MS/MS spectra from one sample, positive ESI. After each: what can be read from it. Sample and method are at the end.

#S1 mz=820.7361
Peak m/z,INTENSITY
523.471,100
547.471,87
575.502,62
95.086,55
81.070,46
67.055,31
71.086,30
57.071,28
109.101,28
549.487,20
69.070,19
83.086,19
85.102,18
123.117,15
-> triacylglycerol; TG 48:2; C51H94O6; [M+NH4]+. Sum composition; the individual chains are not resolved. It comes off at 15.8 min.
Fragment ions: m/z 57.071 C4H9+ | m/z 67.055 C5H7+ | m/z 69.070 C5H9+ | m/z 71.086 C5H11+ | m/z 81.070 C6H9+ | m/z 83.086 C6H11+ | m/z 85.102 C6H13+ | m/z 95.086 C7H11+ | m/z 109.101 C8H13+ | m/z 123.117 C9H15+ | m/z 523.471 C33H63O4+ | m/z 547.471 C35H63O4+ | m/z 549.487 C35H65O4+ | m/z 575.502 C37H67O4+

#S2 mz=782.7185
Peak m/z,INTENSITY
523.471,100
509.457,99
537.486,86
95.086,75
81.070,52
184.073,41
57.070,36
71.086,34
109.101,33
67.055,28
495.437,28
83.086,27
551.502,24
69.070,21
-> triacylglycerol; TG 45:0; C48H92O6; [M+NH4]+. Sum composition; the individual chains are not resolved. It comes off at 15.8 min.
Fragment ions: m/z 57.070 C4H9+ | m/z 67.055 C5H7+ | m/z 69.070 C5H9+ | m/z 71.086 C5H11+ | m/z 81.070 C6H9+ | m/z 83.086 C6H11+ | m/z 95.086 C7H11+ | m/z 109.101 C8H13+ | m/z 509.457 C32H61O4+ | m/z 523.471 C33H63O4+ | m/z 537.486 C34H65O4+ | m/z 551.502 C35H67O4+

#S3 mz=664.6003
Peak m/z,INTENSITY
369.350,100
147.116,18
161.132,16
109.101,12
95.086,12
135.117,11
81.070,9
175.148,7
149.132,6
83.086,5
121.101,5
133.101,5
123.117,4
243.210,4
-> Lipid: CE 18:3 (C45H74O2, [M+NH4]+). It comes off at 15.9 min.
Fragment ions: m/z 81.070 C6H9+ | m/z 83.086 C6H11+ | m/z 95.086 C7H11+ | m/z 109.101 C8H13+ | m/z 121.101 C9H13+ | m/z 123.117 C9H15+ | m/z 133.101 C10H13+ | m/z 135.117 C10H15+ | m/z 147.116 C11H15+ | m/z 149.132 C11H17+ | m/z 161.132 C12H17+ | m/z 175.148 C13H19+ | m/z 243.210 C18H27+ | m/z 369.350 C27H45+

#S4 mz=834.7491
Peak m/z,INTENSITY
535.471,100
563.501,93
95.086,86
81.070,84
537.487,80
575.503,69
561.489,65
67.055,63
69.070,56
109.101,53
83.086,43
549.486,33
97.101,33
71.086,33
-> [M+NH4]+ of TG 49:2, C52H96O6 (rule-based lipid annotation). It comes off at 15.9 min.
Fragment ions: m/z 67.055 C5H7+ | m/z 69.070 C5H9+ | m/z 71.086 C5H11+ | m/z 81.070 C6H9+ | m/z 83.086 C6H11+ | m/z 95.086 C7H11+ | m/z 97.101 C7H13+ | m/z 109.101 C8H13+ | m/z 535.471 C34H63O4+ | m/z 537.487 C34H65O4+ | m/z 549.486 C35H65O4+ | m/z 561.489 C36H65O4+ | m/z 575.503 C37H67O4+

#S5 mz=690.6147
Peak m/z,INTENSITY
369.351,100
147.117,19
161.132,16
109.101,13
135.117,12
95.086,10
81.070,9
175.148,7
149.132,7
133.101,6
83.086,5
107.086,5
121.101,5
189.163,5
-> CE 20:4, C47H76O2, [M+NH4]+; cholesteryl ester by its class-specific fragments. The chain is known only by its carbons and double bonds. It comes off at 15.9 min.
Fragment ions: m/z 81.070 C6H9+ | m/z 83.086 C6H11+ | m/z 95.086 C7H11+ | m/z 107.086 C8H11+ | m/z 109.101 C8H13+ | m/z 121.101 C9H13+ | m/z 133.101 C10H13+ | m/z 135.117 C10H15+ | m/z 147.117 C11H15+ | m/z 149.132 C11H17+ | m/z 161.132 C12H17+ | m/z 175.148 C13H19+ | m/z 189.163 C14H21+ | m/z 369.351 C27H45+

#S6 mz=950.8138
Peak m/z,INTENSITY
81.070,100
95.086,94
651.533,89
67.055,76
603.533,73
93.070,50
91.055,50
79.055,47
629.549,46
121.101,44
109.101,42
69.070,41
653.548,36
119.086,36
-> [M+NH4]+ of TG 58:7, C61H104O6 (rule-based lipid annotation). It comes off at 16.0 min.
Fragment ions: m/z 67.055 C5H7+ | m/z 69.070 C5H9+ | m/z 79.055 C6H7+ | m/z 81.070 C6H9+ | m/z 91.055 C7H7+ | m/z 93.070 C7H9+ | m/z 95.086 C7H11+ | m/z 109.101 C8H13+ | m/z 119.086 C9H11+ | m/z 121.101 C9H13+ | m/z 603.533 C39H71O4+ | m/z 629.549 C41H73O4+ | m/z 651.533 C43H71O4+ | m/z 653.548 C43H73O4+

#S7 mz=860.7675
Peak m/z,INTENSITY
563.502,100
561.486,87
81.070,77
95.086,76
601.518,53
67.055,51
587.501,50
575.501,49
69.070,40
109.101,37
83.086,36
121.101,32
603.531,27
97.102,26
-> [M+NH4]+ of TG 51:3, C54H98O6 (rule-based lipid annotation). It comes off at 16.0 min.
Fragment ions: m/z 67.055 C5H7+ | m/z 69.070 C5H9+ | m/z 81.070 C6H9+ | m/z 83.086 C6H11+ | m/z 95.086 C7H11+ | m/z 97.102 C7H13+ | m/z 109.101 C8H13+ | m/z 121.101 C9H13+ | m/z 561.486 C36H65O4+ | m/z 563.502 C36H67O4+ | m/z 575.501 C37H67O4+ | m/z 601.518 C39H69O4+

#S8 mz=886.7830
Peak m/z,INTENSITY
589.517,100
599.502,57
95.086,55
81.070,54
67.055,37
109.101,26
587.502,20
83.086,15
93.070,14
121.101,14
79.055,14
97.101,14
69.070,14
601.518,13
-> [M+NH4]+ of TG 53:4, C56H100O6 (rule-based lipid annotation). It comes off at 16.0 min.
Fragment ions: m/z 67.055 C5H7+ | m/z 69.070 C5H9+ | m/z 79.055 C6H7+ | m/z 81.070 C6H9+ | m/z 83.086 C6H11+ | m/z 93.070 C7H9+ | m/z 95.086 C7H11+ | m/z 97.101 C7H13+ | m/z 109.101 C8H13+ | m/z 121.101 C9H13+ | m/z 587.502 C38H67O4+ | m/z 589.517 C38H69O4+ | m/z 599.502 C39H67O4+ | m/z 601.518 C39H69O4+

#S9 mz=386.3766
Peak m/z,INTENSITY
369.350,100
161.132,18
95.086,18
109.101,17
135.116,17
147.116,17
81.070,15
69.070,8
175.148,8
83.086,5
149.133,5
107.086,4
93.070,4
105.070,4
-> Ion formula C27H48N+; adduct and structure open. Likely class: Steroids and steroid derivatives. It comes off at 16.0 min.
Fragment ions: m/z 69.070 C5H9+ | m/z 81.070 C6H9+ | m/z 83.086 C6H11+ | m/z 93.070 C7H9+ | m/z 95.086 C7H11+ | m/z 107.086 C8H11+ | m/z 109.101 C8H13+ | m/z 135.116 C10H15+ | m/z 147.116 C11H15+ | m/z 149.133 C11H17+ | m/z 161.132 C12H17+ | m/z 175.148 C13H19+ | m/z 369.350 C27H45+ loss of NH3

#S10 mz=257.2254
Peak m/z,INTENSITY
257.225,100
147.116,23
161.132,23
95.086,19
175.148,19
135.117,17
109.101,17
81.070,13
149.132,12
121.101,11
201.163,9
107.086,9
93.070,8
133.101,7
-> Ion formula C19H29+; adduct and structure open. It comes off at 16.0 min.
Fragment ions: m/z 81.070 C6H9+ | m/z 93.070 C7H9+ | m/z 95.086 C7H11+ | m/z 107.086 C8H11+ | m/z 109.101 C8H13+ | m/z 121.101 C9H13+ | m/z 133.101 C10H13+ | m/z 135.117 C10H15+ | m/z 147.116 C11H15+ | m/z 149.132 C11H17+ | m/z 161.132 C12H17+ loss of C7H12 | m/z 175.148 C13H19+ loss of C6H10 | m/z 201.163 C15H21+ loss of C4H8 | m/z 257.225 C19H29+ precursor
Ranked candidates: Androstane-3,17-diol, CC12CCC3C(CCC4CC(O)CCC43C)C1CCC2O as [M+H-2H2O]+ 0.17 | CC12CCCC1C1CC=C3CC(O)CCC3(C)C1CC2 as [M+H-H2O]+ 0.09 | CC12CCCC=C1CCC1C2CCC2(C)C(O)CCC12 as [M+H-H2O]+ 0.09 | something else 0.65

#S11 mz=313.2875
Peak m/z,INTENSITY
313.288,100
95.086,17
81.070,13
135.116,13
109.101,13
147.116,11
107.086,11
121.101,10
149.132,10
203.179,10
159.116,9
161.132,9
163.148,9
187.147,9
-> Ion formula C23H37+; adduct and structure open. It comes off at 16.0 min.
Fragment ions: m/z 81.070 C6H9+ | m/z 95.086 C7H11+ | m/z 107.086 C8H11+ | m/z 109.101 C8H13+ | m/z 121.101 C9H13+ | m/z 135.116 C10H15+ | m/z 147.116 C11H15+ | m/z 149.132 C11H17+ | m/z 159.116 C12H15+ | m/z 161.132 C12H17+ | m/z 163.148 C12H19+ | m/z 187.147 C14H19+ | m/z 203.179 C15H23+ | m/z 313.288 C23H37+ precursor

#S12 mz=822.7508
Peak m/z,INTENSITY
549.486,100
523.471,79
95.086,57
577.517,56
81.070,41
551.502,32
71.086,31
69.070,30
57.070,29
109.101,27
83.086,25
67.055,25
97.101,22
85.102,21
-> Lipid: TG 48:1 (C51H96O6, [M+NH4]+). It comes off at 16.1 min.
Fragment ions: m/z 57.070 C4H9+ | m/z 67.055 C5H7+ | m/z 69.070 C5H9+ | m/z 71.086 C5H11+ | m/z 81.070 C6H9+ | m/z 83.086 C6H11+ | m/z 85.102 C6H13+ | m/z 95.086 C7H11+ | m/z 97.101 C7H13+ | m/z 109.101 C8H13+ | m/z 523.471 C33H63O4+ | m/z 549.486 C35H65O4+ | m/z 551.502 C35H67O4+ | m/z 577.517 C37H69O4+

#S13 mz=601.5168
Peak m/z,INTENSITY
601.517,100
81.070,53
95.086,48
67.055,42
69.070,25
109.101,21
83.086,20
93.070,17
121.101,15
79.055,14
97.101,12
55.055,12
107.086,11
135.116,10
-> Ion formula C39H69O4+; adduct and structure open. Likely class: Glycerolipids. It comes off at 16.1 min.
Fragment ions: m/z 55.055 C4H7+ | m/z 67.055 C5H7+ | m/z 69.070 C5H9+ | m/z 79.055 C6H7+ | m/z 81.070 C6H9+ | m/z 83.086 C6H11+ | m/z 93.070 C7H9+ | m/z 95.086 C7H11+ | m/z 97.101 C7H13+ | m/z 107.086 C8H11+ | m/z 109.101 C8H13+ | m/z 121.101 C9H13+ | m/z 135.116 C10H15+ | m/z 601.517 C39H69O4+ precursor

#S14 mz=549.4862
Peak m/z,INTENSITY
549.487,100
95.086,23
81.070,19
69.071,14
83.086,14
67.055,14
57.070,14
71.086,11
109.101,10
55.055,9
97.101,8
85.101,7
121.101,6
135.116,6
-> Ion formula C35H65O4+; adduct and structure open. Likely class: Glycerolipids. It comes off at 16.1 min.
Fragment ions: m/z 55.055 C4H7+ | m/z 57.070 C4H9+ | m/z 67.055 C5H7+ | m/z 69.071 C5H9+ | m/z 71.086 C5H11+ | m/z 81.070 C6H9+ | m/z 83.086 C6H11+ | m/z 85.101 C6H13+ | m/z 95.086 C7H11+ | m/z 97.101 C7H13+ | m/z 109.101 C8H13+ | m/z 121.101 C9H13+ | m/z 135.116 C10H15+ | m/z 549.487 C35H65O4+ precursor

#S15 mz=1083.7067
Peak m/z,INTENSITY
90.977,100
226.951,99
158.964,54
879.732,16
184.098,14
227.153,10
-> No annotation. It comes off at 16.1 min.

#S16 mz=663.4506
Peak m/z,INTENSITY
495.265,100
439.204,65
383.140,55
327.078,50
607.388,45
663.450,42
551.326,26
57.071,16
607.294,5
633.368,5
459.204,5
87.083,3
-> No annotation. It comes off at 16.1 min.

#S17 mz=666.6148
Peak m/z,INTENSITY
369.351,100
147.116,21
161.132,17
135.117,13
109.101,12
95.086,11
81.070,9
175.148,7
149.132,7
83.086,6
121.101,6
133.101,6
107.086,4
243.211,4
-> cholesteryl ester; CE 18:2; C45H76O2; [M+NH4]+. The chain is known only by its carbons and double bonds. It comes off at 16.2 min.
Fragment ions: m/z 81.070 C6H9+ | m/z 83.086 C6H11+ | m/z 95.086 C7H11+ | m/z 107.086 C8H11+ | m/z 109.101 C8H13+ | m/z 121.101 C9H13+ | m/z 133.101 C10H13+ | m/z 135.117 C10H15+ | m/z 147.116 C11H15+ | m/z 149.132 C11H17+ | m/z 161.132 C12H17+ | m/z 175.148 C13H19+ | m/z 243.211 C18H27+ | m/z 369.351 C27H45+

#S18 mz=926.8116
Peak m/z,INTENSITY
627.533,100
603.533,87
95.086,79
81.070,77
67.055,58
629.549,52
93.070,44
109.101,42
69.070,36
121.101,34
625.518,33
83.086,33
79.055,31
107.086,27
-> [M+NH4]+ of TG 56:5, C59H104O6 (rule-based lipid annotation). Only the total of carbons and double bonds is known. It comes off at 16.2 min.
Fragment ions: m/z 67.055 C5H7+ | m/z 69.070 C5H9+ | m/z 79.055 C6H7+ | m/z 81.070 C6H9+ | m/z 83.086 C6H11+ | m/z 93.070 C7H9+ | m/z 95.086 C7H11+ | m/z 107.086 C8H11+ | m/z 109.101 C8H13+ | m/z 121.101 C9H13+ | m/z 603.533 C39H71O4+ | m/z 625.518 C41H69O4+ | m/z 627.533 C41H71O4+ | m/z 629.549 C41H73O4+

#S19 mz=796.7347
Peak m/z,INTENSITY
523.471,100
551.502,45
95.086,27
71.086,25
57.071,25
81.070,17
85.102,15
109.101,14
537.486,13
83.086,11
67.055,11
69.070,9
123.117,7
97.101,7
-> triacylglycerol; TG 46:0; C49H94O6; [M+NH4]+. Sum composition; the individual chains are not resolved. It comes off at 16.2 min.
Fragment ions: m/z 57.071 C4H9+ | m/z 67.055 C5H7+ | m/z 69.070 C5H9+ | m/z 71.086 C5H11+ | m/z 81.070 C6H9+ | m/z 83.086 C6H11+ | m/z 85.102 C6H13+ | m/z 95.086 C7H11+ | m/z 97.101 C7H13+ | m/z 109.101 C8H13+ | m/z 123.117 C9H15+ | m/z 523.471 C33H63O4+ | m/z 537.486 C34H65O4+ | m/z 551.502 C35H67O4+

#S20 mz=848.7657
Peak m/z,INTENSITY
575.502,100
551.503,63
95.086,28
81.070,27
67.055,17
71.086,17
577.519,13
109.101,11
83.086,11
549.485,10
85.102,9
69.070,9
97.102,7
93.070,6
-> triacylglycerol; TG 50:2; C53H98O6; [M+NH4]+. Sum composition; the individual chains are not resolved. It comes off at 16.2 min.
Fragment ions: m/z 67.055 C5H7+ | m/z 69.070 C5H9+ | m/z 71.086 C5H11+ | m/z 81.070 C6H9+ | m/z 83.086 C6H11+ | m/z 85.102 C6H13+ | m/z 93.070 C7H9+ | m/z 95.086 C7H11+ | m/z 97.102 C7H13+ | m/z 109.101 C8H13+ | m/z 551.503 C35H67O4+ | m/z 575.502 C37H67O4+ | m/z 577.519 C37H69O4+

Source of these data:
Species: Homo sapiens
Acquired on: Q-Exactive HF
Time: after training
Treatment: after mindfulness training
Project: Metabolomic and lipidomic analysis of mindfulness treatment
